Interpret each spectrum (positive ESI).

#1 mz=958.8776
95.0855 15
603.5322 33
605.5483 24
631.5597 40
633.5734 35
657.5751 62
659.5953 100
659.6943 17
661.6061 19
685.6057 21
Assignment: Fragments: 659.5953 C43H79O4+, 605.5483 C39H73O4+, 603.5322 C39H71O4+. Lipid: TG 58:3 (C61H112O6, [M+NH4]+).

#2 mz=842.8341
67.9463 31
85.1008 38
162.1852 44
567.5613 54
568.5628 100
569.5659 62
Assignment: Unassigned.

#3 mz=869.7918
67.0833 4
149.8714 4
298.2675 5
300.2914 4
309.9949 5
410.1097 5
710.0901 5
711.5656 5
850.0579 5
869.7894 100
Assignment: No confident match or formula.

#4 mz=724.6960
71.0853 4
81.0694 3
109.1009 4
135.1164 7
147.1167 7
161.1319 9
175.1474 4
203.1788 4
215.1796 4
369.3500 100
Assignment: Fragment formulas: 369.3500 C27H45+, 161.1319 C12H17+, 135.1164 C10H15+. Lipid: CE 22:1 (C49H86O2, [M+NH4]+).

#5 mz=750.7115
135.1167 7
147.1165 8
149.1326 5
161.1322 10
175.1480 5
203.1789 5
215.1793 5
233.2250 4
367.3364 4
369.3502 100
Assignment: Peaks explained: 369.3502 C27H45+, 161.1322 C12H17+, 147.1165 C11H15+. [M+NH4]+ of CE 24:2, C51H88O2 (rule-based lipid annotation).

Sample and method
Species: Homo sapiens
Mass spectrometer: Thermo Q Exactive Orbitrap
Material: prostate cancer cells
Genotype: empty vector control
Strain: CWR22res
Extract: butanol-methanol 1:1
Run details: chromatography: Reversed phase; Acquity CSH C18 (100 x 2.1mm, 1.7um); condition: CWR22res_EV
Project: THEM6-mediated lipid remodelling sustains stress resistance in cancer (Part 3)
